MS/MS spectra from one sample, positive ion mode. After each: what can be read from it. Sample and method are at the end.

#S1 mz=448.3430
432.3386  3
431.3354  34
430.3321  100 <C27H44NO3+ loss of H2O>
325.1551  17
323.1604  2
273.2221  3
255.2112  4
180.1022  4
156.0770  2
136.0624  6
128.0710  22 <C6H10NO2+>
110.0715  3
100.0758  3
What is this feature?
Composition C27H46NO4+; not identified further. Eluted at 212 s.

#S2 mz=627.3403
503.2610  7
502.2556  25 <C26H36N3O7+>
466.2343  10 <C26H32N3O5+>
378.1752  23
377.1713  100 <C19H25N2O6+>
359.1603  11 <C19H23N2O5+>
305.1863  10 <C17H25N2O3+>
301.1300  18 <C15H17N4O3+>
181.1059  6
180.1024  94 <C10H14NO2+>
166.0865  8 <C9H12NO2+>
126.0918  12 <C7H12NO+>
86.0966  19 <C5H12N+>
84.0809  7 <C5H10N+>
83.0858  11 <C6H11+>
81.0700  6 <C6H9+>
70.0656  10 <C4H8N+>
55.0548  8 <C4H7+>
Identity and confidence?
Likely formula C33H46N4O8 ([M+H]+, ion C33H47N4O8+). Eluted at 201 s.

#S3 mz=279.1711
279.1708  3 <C15H23N2O3+ precursor>
233.1652  2
179.1546  7 <C11H19N2+>
166.0866  10 <C9H12NO2+>
149.0238  4 <C8H5O3+>
133.1017  22 <C10H13+>
126.0916  2
123.0919  2
120.0811  9 <C8H10N+>
112.0760  4 <C6H10NO+>
101.0599  4 <C5H9O2+>
87.1000  6
86.0966  100 <C5H12N+>
69.0704  2
55.0548  4
Annotation?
Likely formula C15H22N2O3 ([M+H]+, ion C15H23N2O3+). Class: Carboxylic acids and derivatives. Eluted at 180 s.
Structure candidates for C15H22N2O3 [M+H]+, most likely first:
18% H-Leu-Phe-OH, CC(C)CC(N)C(=O)NC(Cc1ccccc1)C(=O)O
13% H-Ile-Phe, CCC(C)C(N)C(=O)NC(Cc1ccccc1)C(=O)O
69% not listed

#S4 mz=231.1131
231.1131  18 <C13H15N2O2+ precursor>
215.0900  5
214.0867  29 <C13H12NO2+ loss of NH3>
189.0745  4
188.0711  30 <C11H10NO2+ loss of C2H5N>
169.0839  3
168.0811  18 <C12H10N+ loss of CH5NO2>
159.0999  13
158.0966  100 <C11H12N+ loss of C2H3NO2>
157.0889  2
154.0654  6 <C11H8N+ loss of C2H7NO2>
146.0604  10 <C9H8NO+ loss of C4H7NO>
144.0812  7 <C10H10N+ loss of C3H5NO2>
132.1023  3
130.0656  16 <C9H8N+ indolylmethyl (quinolinium)>
102.0551  3 <C4H8NO2+>
74.0240  6 <C2H4NO2+>
72.0811  7
What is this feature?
Neutral formula C13H14N2O2 ([M+H]+); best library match Tetrahydroharman-3-carboxylic acid, SMILES O=C(O)C1Cc2c([nH]c3ccccc23)C(C)N1. Eluted at 127 s.

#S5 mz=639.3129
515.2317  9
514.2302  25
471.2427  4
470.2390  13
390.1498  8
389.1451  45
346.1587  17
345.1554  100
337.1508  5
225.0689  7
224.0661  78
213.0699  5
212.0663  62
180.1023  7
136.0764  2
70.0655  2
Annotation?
No annotation. Eluted at 206 s.

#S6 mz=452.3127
452.3123  100 <C24H42N3O5+ precursor>
406.3073  24 <C23H40N3O3+ loss of CH2O2>
327.1341  14
326.1586  8
180.1024  5 <C10H14NO2+>
156.0770  44 <C6H10N3O2+>
121.1018  4 <C9H13+>
112.0872  7 <C5H10N3+>
111.0749  4
110.0716  88 <C5H8N3+>
109.1014  4 <C8H13+>
95.0857  5 <C7H11+>
95.0606  10 <C5H7N2+>
84.0811  4 <C5H10N+>
83.0858  4 <C6H11+>
83.0605  5 <C4H7N2+>
81.0701  9 <C6H9+>
55.0549  3
Which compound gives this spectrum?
Likely formula C24H41N3O5 ([M+H]+, ion C24H42N3O5+). Eluted at 213 s.
Structure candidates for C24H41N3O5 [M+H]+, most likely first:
12% O=C(O)CCCCCCCCCCCCCCCCC(=O)NC(Cc1cnc[nH]1)C(=O)O (in silico)
4% O=C(CCCCCCCC1OC1CCCCCCCCO)NC(Cc1cnc[nH]1)C(=O)O (in silico)
84% not listed

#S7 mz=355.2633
355.2635  69 <C24H35O2+ precursor>
337.2529  13 <C24H33O+ loss of H2O>
310.2614  30
309.2580  100 <C23H33+ loss of CH2O2>
245.1539  7 <C16H21O2+>
213.1642  8 <C16H21+>
199.1487  10 <C15H19+>
161.1326  7 <C12H17+>
159.1169  8 <C12H15+>
149.1328  26 <C11H17+>
147.1172  9 <C11H15+>
146.1049  8
145.1016  64 <C11H13+>
121.1015  7 <C9H13+>
109.1014  7 <C8H13+>
107.0857  8 <C8H11+>
95.0856  7 <C7H11+>
81.0701  8 <C6H9+>
Best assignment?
Composition C24H35O2+; not identified further. Class: Steroids and steroid derivatives. Possibly formed in the source. Eluted at 280 s.

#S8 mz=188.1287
171.1212  5
170.1179  52 <C9H16NO2+ loss of H2O>
157.1055  4
156.1022  38 <C8H14NO2+ loss of CH4O>
140.1075  13 <C8H14NO+ loss of CH4O2>
139.0951  11
138.0919  100 <C8H12NO+ loss of CH6O2>
111.1001  4
110.0967  47 <C7H12N+ loss of C2H6O3>
110.0604  11 <C6H8NO+ loss of C3H10O2>
97.0650  3
96.0809  5 <C6H10N+ loss of C3H8O3>
96.0445  5 <C5H6NO+ loss of C4H12O2>
95.0857  6 <C7H11+ loss of C2H7NO3>
93.0701  2
83.0858  3
82.0654  5 <C5H8N+>
69.0703  4
Best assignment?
Likely formula C9H17NO3 ([M+H]+, ion C9H18NO3+). Eluted at 150 s.

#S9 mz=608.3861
180.1023  3
177.1126  12 <C8H17O4+>
175.0969  2
134.0900  3
133.0864  62 <C6H13O3+>
131.0709  5 <C6H11O3+>
120.0811  5
116.0710  2
110.0715  3
91.8881  2
90.0632  4
89.0599  100 <C4H9O2+>
87.0443  15 <C4H7O2+>
86.0967  10
84.0812  2
72.0812  3
70.0655  9
Best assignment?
Composition C26H58NO14+; not identified further. Eluted at 177 s.

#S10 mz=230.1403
230.1403  100 <C12H16N5+ precursor>
189.1138  3 <C10H13N4+ loss of C2H3N>
181.9272  1
176.1376  1
165.9629  1
149.0827  2 <C7H9N4+ loss of C5H7N>
148.0876  4 <C8H10N3+ loss of C4H6N2>
133.1015  3
124.0873  10 <C6H10N3+>
121.1017  1 <C9H13+>
109.1014  1 <C8H13+>
107.0464  1
102.0755  1
95.0857  1 <C7H11+>
89.9134  1
82.0653  2 <C5H8N+>
Which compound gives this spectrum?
Composition C12H16N5+; not identified further. Eluted at 273 s.

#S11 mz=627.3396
503.2582  10
502.2554  21 <C26H36N3O7+>
484.2453  8 <C26H34N3O6+>
466.2348  21 <C26H32N3O5+>
378.1741  23
377.1714  100 <C19H25N2O6+>
361.1765  9 <C19H25N2O5+>
359.1606  18 <C19H23N2O5+>
343.1667  10 <C19H23N2O4+>
301.1556  9 <C17H21N2O3+>
299.1404  8 <C17H19N2O3+>
292.1183  9 <C15H18NO5+>
289.1557  8 <C16H21N2O3+>
287.1382  8
180.1024  46 <C10H14NO2+>
126.0917  19 <C7H12NO+>
91.8893  8
83.0858  8 <C6H11+>
Identity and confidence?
Likely formula C33H46N4O8 ([M+H]+, ion C33H47N4O8+). Class: Tetrapyrroles and derivatives. Eluted at 226 s.

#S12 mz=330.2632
295.2271  38 <C18H31O3+ loss of H2O + NH3>
277.2166  100 <C18H29O2+ loss of 2 H2O + NH3>
189.1126  94 <C9H17O4+>
179.1435  18 <C12H19O+>
171.1021  55 <C9H15O3+>
151.1120  26 <C10H15O+>
125.0965  97 <C8H13O+>
109.1015  19 <C8H13+>
107.0858  30 <C8H11+>
99.0805  28 <C6H11O+>
98.9844  36
97.1014  62 <C7H13+>
95.0857  36 <C7H11+>
93.0700  19 <C7H9+>
83.0858  22 <C6H11+>
81.0702  33 <C6H9+>
71.0859  27 <C5H11+>
67.0547  27 <C5H7+>
Identity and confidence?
Likely formula C18H32O4 ([M+NH4]+, ion C18H36NO4+). Eluted at 278 s.

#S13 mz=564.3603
221.1387  2
177.1124  14 <C8H17O4+>
134.0894  4
133.0863  57 <C6H13O3+>
131.0707  4
120.0811  3
90.0633  4
89.0598  100 <C4H9O2+>
87.0442  11 <C4H7O2+>
86.0966  6
72.0811  3
70.0656  8
Which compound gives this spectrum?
Composition C24H54NO13+; not identified further. Class: Organooxygen compounds. Eluted at 174 s.

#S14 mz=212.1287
212.1287  57 <C11H18NO3+ precursor>
195.1318  9
195.1217  6
194.1183  41 <C11H16NO2+ loss of H2O>
166.1231  23 <C10H16NO+ loss of CH2O2>
152.1072  8 <C9H14NO+ loss of C2H4O2>
149.0601  15 <C9H9O2+ loss of C2H9NO>
145.0432  16
138.1283  13 <C9H16N+ loss of C2H2O3>
129.0483  11
127.0951  8
126.0918  100 <C7H12NO+ loss of C4H6O2>
124.1126  7 <C8H14N+ loss of C3H4O3>
98.0602  8 <C5H8NO+>
88.0758  10 <C4H10NO+>
83.0858  58 <C6H11+>
81.0701  10 <C6H9+>
55.0548  34 <C4H7+>
Which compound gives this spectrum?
Composition C11H18NO3+; not identified further. Eluted at 193 s.

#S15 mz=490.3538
443.3165  32 <C28H43O4+ loss of CH5NO>
413.3246  22
412.3218  69 <C27H42NO2+ loss of C2H6O3>
395.2956  14 <C27H39O2+ loss of C2H9NO3>
348.1443  20
274.2249  21
273.2217  100 <C19H29O+>
255.2112  33 <C19H27+>
180.1026  34 <C10H14NO2+>
161.1327  44 <C12H17+>
159.1171  11 <C12H15+>
149.0965  24 <C10H13O+>
147.0809  30 <C10H11O+>
135.0808  62 <C9H11O+>
123.0807  22 <C8H11O+>
121.1017  12 <C9H13+>
109.1017  11 <C8H13+>
107.0859  15 <C8H11+>
Which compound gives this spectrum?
Composition C29H48NO5+; not identified further. Class: Steroids and steroid derivatives. Eluted at 220 s.

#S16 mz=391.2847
373.2742  54 <C24H37O3+ loss of H2O>
356.2672  33
355.2635  100 <C24H35O2+ loss of 2 H2O>
337.2529  43 <C24H33O+ loss of 3 H2O>
328.2721  22
327.2686  76 <C23H35O+ loss of CH2O2 + H2O>
310.2614  18
309.2581  59 <C23H33+ loss of CH6O4>
215.1798  35 <C16H23+>
201.1644  20 <C15H21+>
199.1488  18 <C15H19+>
161.1327  35 <C12H17+>
149.1328  17 <C11H17+>
149.0236  39
147.1172  37 <C11H15+>
145.1016  20 <C11H13+>
121.1015  19 <C9H13+>
107.0857  19 <C8H11+>
Best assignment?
Neutral formula C24H38O4 ([M+H]+); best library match 12-Ketolithocholic acid, SMILES CC(CCC(=O)O)C1CCC2C3CCC4CC(O)CCC4(C)C3CC(=O)C12C. Eluted at 269 s.

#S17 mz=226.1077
226.1077  100 <C11H16NO4+ precursor>
209.0811  3 <C11H13O4+ loss of NH3>
209.0449  4
208.0975  7 <C11H14NO3+ loss of H2O>
208.0607  3
184.9701  3
180.1026  5 <C10H14NO2+ loss of CH2O2>
180.0660  16 <C9H10NO3+ loss of C2H6O>
149.0965  3 <C10H13O+ loss of CH3NO3>
134.0606  4 <C8H8NO+ loss of C3H8O3>
126.0553  48 <C6H8NO2+>
101.0600  25 <C5H9O2+>
100.0758  4 <C5H10NO+>
90.9768  5
86.0964  4 <C5H12N+>
83.0495  3 <C5H7O+>
59.0497  3 <C3H7O+>
55.0548  11 <C4H7+>
What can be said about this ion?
Composition C11H16NO4+; not identified further. Eluted at 116 s.

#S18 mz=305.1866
305.1862  11 <C17H25N2O3+ precursor>
290.1390  3
289.1550  9 <C16H21N2O3+ loss of CH4>
272.1285  5
246.1688  3
245.1652  15 <C15H21N2O+ loss of C2H4O2>
181.1057  12
180.1024  100 <C10H14NO2+>
168.1023  5 <C9H14NO2+>
166.0866  28 <C9H12NO2+>
164.0708  3
150.0553  7 <C8H8NO2+>
138.0919  21 <C8H12NO+>
124.0761  7 <C7H10NO+>
122.0604  5 <C7H8NO+>
120.0812  3
108.0810  7 <C7H10N+>
95.0857  7 <C7H11+>
What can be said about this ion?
Composition C17H25N2O3+; not identified further. Eluted at 192 s.

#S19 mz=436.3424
436.3400  49 <C26H46NO4+ precursor>
394.1907  49
374.2777  70
373.2744  89 <C24H37O3+ loss of C2H9NO>
356.2950  89 <C24H38NO+ loss of C2H8O3>
355.2635  53 <C24H35O2+ loss of C2H11NO2>
255.2113  53
215.1800  84 <C16H23+>
147.1174  54 <C11H15+>
138.0554  81
125.0968  50 <C8H13O+>
121.1016  57 <C9H13+>
119.0858  57 <C9H11+>
109.1014  68 <C8H13+>
107.0858  78 <C8H11+>
95.0858  100 <C7H11+>
85.0651  49 <C5H9O+>
81.0701  88 <C6H9+>
Which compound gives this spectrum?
Composition C26H46NO4+; not identified further. Eluted at 269 s.

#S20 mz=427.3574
233.1901  38 <C16H25O+>
215.1796  48 <C16H23+>
205.1591  82 <C14H21O+>
201.1646  40 <C15H21+>
189.1644  100 <C14H21+>
177.1642  79 <C13H21+>
175.1484  74 <C13H19+>
161.1325  47 <C12H17+>
149.1328  69 <C11H17+>
149.0964  73 <C10H13O+>
147.1171  63 <C11H15+>
133.1016  63 <C10H13+>
121.1014  66 <C9H13+>
119.0858  49 <C9H11+>
109.1014  72 <C8H13+>
107.0857  51 <C8H11+>
95.0857  75 <C7H11+>
81.0701  45 <C6H9+>
Identity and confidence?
Composition C29H47O2+; not identified further. Class: Prenol lipids. Eluted at 339 s.

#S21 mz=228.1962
228.1965  13 <C13H26NO2+ precursor>
193.1595  23 <C13H21O+ loss of H2O + NH3>
176.1520  11
175.1485  62 <C13H19+ loss of 2 H2O + NH3>
147.1172  10 <C11H15+ loss of C2H11NO2>
137.0967  13
133.1018  19 <C10H13+ loss of C3H13NO2>
119.0858  24 <C9H11+>
109.1015  55 <C8H13+>
107.0856  12 <C8H11+>
97.1013  21 <C7H13+>
95.0857  100 <C7H11+>
90.9768  10
83.0858  41 <C6H11+>
81.0702  43 <C6H9+>
69.0703  23 <C5H9+>
67.0547  35 <C5H7+>
55.0548  19 <C4H7+>
Identity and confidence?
Composition C13H26NO2+; not identified further. Eluted at 241 s.

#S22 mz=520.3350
503.3063  2 <C22H47O12+ loss of NH3>
221.1386  3 <C10H21O5+ (*CCOCCOCCOCCOCCO)>
177.1125  13 <C8H17O4+ (*CCOCCOCCOCCO)>
134.0898  4
133.0864  62 <C6H13O3+ (*CCOCCOCCO)>
131.0707  3 <C6H11O3+>
90.0632  5
89.0599  100 <C4H9O2+ (*CCOCCO)>
87.0443  9 <C4H7O2+>
86.0966  4
70.0656  3
What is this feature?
undecaethylene glycol, C22H46O12, [M+NH4]+, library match (level 2). SMILES O(CCOCCOCCOCCO)CCOCCOCCOCCOCCOCCOCCO. Eluted at 169 s.

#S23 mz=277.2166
277.2162  78 <C18H29O2+ precursor>
157.0496  23
149.1329  33 <C11H17+>
137.0602  91 <C8H9O2+>
135.1173  88 <C10H15+>
121.1015  84 <C9H13+>
119.0859  26 <C9H11+>
109.1015  31 <C8H13+>
107.0857  63 <C8H11+>
95.0856  47 <C7H11+>
93.0701  100 <C7H9+>
91.0543  19 <C7H7+>
90.9768  30
81.0701  58 <C6H9+>
79.0545  73 <C6H7+>
67.0546  43 <C5H7+>
64.9779  46
55.0548  17 <C4H7+>
Best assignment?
Composition C18H29O2+; not identified further. Eluted at 308 s.

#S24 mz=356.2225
356.2225  37 <C22H30NO3+ precursor>
317.2073  6
257.1516  30
256.1423  6
255.1382  37 <C17H19O2+>
234.1856  20 <C15H24NO+>
215.1075  8 <C14H15O2+>
185.0603  5 <C12H9O2+>
149.0237  6 <C8H5O3+>
136.0477  10
135.1172  51 <C10H15+>
135.0445  100 <C8H7O2+>
133.1016  23 <C10H13+>
123.0420  5
107.0857  5 <C8H11+>
91.0543  6 <C7H7+>
74.0968  52 <C4H12N+>
57.0705  16 <C4H9+>
Which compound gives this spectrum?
Composition C22H30NO3+; not identified further. Eluted at 328 s.

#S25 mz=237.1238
237.1241  37 <C12H17N2O3+ precursor>
221.0559  75
220.0967  14 <C12H14NO3+ loss of NH3>
219.1130  100 <C12H15N2O2+ loss of H2O>
215.9120  16
213.9416  14
192.0662  26 <C10H10NO3+ loss of C2H7N>
166.0866  86 <C9H12NO2+ loss of C3H5NO>
152.0710  18 <C8H10NO2+ loss of C4H7NO>
138.0919  20 <C8H12NO+ loss of C4H5NO2>
126.1282  23
120.0810  63 <C8H10N+>
118.0324  30
90.9767  40
89.0599  14
86.0966  48 <C5H12N+>
70.0655  16 <C4H8N+>
55.0548  14 <C4H7+>
Best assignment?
Likely formula C12H16N2O3 ([M+H]+, ion C12H17N2O3+). Eluted at 112 s.

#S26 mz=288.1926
264.8736  7
208.8837  8
171.1132  17 <C8H15N2O2+>
157.0974  17 <C7H13N2O2+>
144.1216  9
144.1024  4 <C7H14NO2+>
143.1184  100 <C7H15N2O+>
132.1024  13 <C6H14NO2+>
130.1060  7
129.1027  79 <C6H13N2O+>
118.0866  10 <C5H12NO2+>
117.0743  4
116.0710  7 <C5H10NO2+>
86.0967  49 <C5H12N+>
84.0810  4 <C5H10N+>
75.0556  13 <C2H7N2O+>
72.0812  32 <C4H10N+>
70.0656  5 <C4H8N+>
Annotation?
Likely formula C13H25N3O4 ([M+H]+, ion C13H26N3O4+). Eluted at 119 s.
Structure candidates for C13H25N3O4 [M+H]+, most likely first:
7% Gly-Ile-Val, CCC(C)C(NC(=O)CN)C(=O)NC(C(=O)O)C(C)C
6% Gly-Val-Ile, CCC(C)C(NC(=O)C(NC(=O)CN)C(C)C)C(=O)O
87% not listed

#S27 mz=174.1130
174.1128  6 <C8H16NO3+ precursor>
157.1418  3
157.1055  11
156.1386  20
156.1022  100 <C8H14NO2+ loss of H2O>
139.0760  4
138.0919  6 <C8H12NO+ loss of 2 H2O>
126.0917  4
125.0030  3
118.0866  3
110.0968  3
110.0604  4 <C6H8NO+ loss of C2H8O2>
106.9922  5
97.0651  6 <C6H9O+ loss of C2H7NO2>
95.0857  6 <C7H11+ loss of CH5NO3>
86.0967  4
72.0812  9 <C4H10N+>
69.0703  11 <C5H9+>
What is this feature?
Likely formula C8H15NO3 ([M+H]+, ion C8H16NO3+). Eluted at 123 s.

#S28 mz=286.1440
286.1440  66 <C17H20NO3+ precursor>
268.2638  3
202.0587  9
201.0552  100 <C12H9O3+ loss of C5H11N>
173.0603  4 <C11H9O2+>
143.0493  5 <C10H7O+>
135.1173  4
135.0444  21 <C8H7O2+>
121.1015  3
112.0759  5 <C6H10NO+>
109.1014  6
107.0858  6
95.0857  15
93.0701  6
81.0701  15
79.0545  4
69.0703  5 <C5H9+>
67.0546  8
Identity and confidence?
Level 3: C17H19NO3 | [M+H]+ | Piperine or isomer | O=C(C=CC=Cc1ccc2c(c1)OCO2)N1CCCCC1. Eluted at 287 s.

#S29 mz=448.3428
448.3426  52 <C27H46NO4+ precursor>
431.3353  43
430.3322  100 <C27H44NO3+ loss of H2O>
404.2916  28
305.1862  9
274.2244  9
273.2217  39 <C19H29O+>
255.2110  31 <C19H27+>
180.1024  45 <C10H14NO2+>
168.1022  9 <C9H14NO2+>
161.1327  10 <C12H17+>
147.1172  10 <C11H15+>
145.1017  11 <C11H13+>
136.0624  12
121.1015  9 <C9H13+>
110.0716  11
83.0858  10 <C6H11+>
81.0702  12 <C6H9+>
What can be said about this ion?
Composition C27H46NO4+; not identified further. Eluted at 225 s.

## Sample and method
Source: Homo sapiens
Instrument: Q Exactive
Study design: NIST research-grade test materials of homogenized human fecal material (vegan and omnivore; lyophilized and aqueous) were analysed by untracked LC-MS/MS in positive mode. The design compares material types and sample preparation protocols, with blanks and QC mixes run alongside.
Run details: material form: aqueous; extract: methanol-water (1:1); treatment: vegan diet; method: Q Exactive, C18 reverse phase, positive mode; material: feces
Study: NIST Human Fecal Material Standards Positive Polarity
